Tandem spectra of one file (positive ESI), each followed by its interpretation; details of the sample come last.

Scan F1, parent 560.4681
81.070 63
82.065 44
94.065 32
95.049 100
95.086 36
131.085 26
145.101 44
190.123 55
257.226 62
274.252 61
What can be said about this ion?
Precursor ion composition C35H62NO4+; no structure assigned. RT 12.7 min.
Fragment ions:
m/z 81.070 C6H9+
m/z 95.049 C6H7O+
m/z 95.086 C7H11+
m/z 131.085 C10H11+
m/z 145.101 C11H13+
m/z 190.123 C12H16NO+
m/z 257.226 C19H29+
m/z 274.252 C19H32N+

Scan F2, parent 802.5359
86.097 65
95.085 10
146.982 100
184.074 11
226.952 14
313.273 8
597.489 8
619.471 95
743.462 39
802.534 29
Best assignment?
C44H78NNaO8P+; most likely C44H78NO8P as [M+Na]+. No structure assigned. Likely class: Glycerophospholipids. RT 13.0 min.
Fragment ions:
m/z 86.097 C5H12N+
m/z 95.085 C7H11+
m/z 146.982 C2H5NaO4P+
m/z 313.273 C19H37O3+
m/z 597.489 C39H65O4+
m/z 743.462 C41H69NaO8P+ loss of C3H9N
m/z 802.534 C44H78NNaO8P+ precursor

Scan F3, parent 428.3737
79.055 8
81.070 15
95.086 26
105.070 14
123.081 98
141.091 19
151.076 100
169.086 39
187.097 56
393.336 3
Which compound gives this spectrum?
The ion is C25H50NO4+. RT 12.2 min.
Fragment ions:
m/z 79.055 C6H7+
m/z 81.070 C6H9+
m/z 95.086 C7H11+
m/z 105.070 C8H9+
m/z 123.081 C8H11O+
m/z 141.091 C8H13O2+
m/z 151.076 C9H11O2+
m/z 169.086 C9H13O3+
m/z 187.097 C9H15O4+

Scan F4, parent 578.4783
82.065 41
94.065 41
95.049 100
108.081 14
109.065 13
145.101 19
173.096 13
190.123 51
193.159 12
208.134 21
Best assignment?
The ion is best explained as C35H64NO5+. RT 12.7 min.
Fragment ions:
m/z 95.049 C6H7O+
m/z 109.065 C7H9O+
m/z 145.101 C11H13+
m/z 173.096 C12H13O+
m/z 190.123 C12H16NO+
m/z 193.159 C13H21O+
m/z 208.134 C12H18NO2+

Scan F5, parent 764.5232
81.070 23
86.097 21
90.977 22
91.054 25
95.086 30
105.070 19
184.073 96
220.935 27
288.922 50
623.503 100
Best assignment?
The ion is C43H75NO8P+. RT 13.1 min.
Fragment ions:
m/z 81.070 C6H9+
m/z 86.097 C5H12N+
m/z 91.054 C7H7+
m/z 95.086 C7H11+
m/z 105.070 C8H9+
m/z 184.073 C5H15NO4P+
m/z 220.935 C4NO8P+•
m/z 623.503 C41H67O4+

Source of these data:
Source given for the study: environmental samples
Instrument: Q Exactive
Extract: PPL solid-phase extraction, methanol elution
Material: seawater dissolved organic matter
Method: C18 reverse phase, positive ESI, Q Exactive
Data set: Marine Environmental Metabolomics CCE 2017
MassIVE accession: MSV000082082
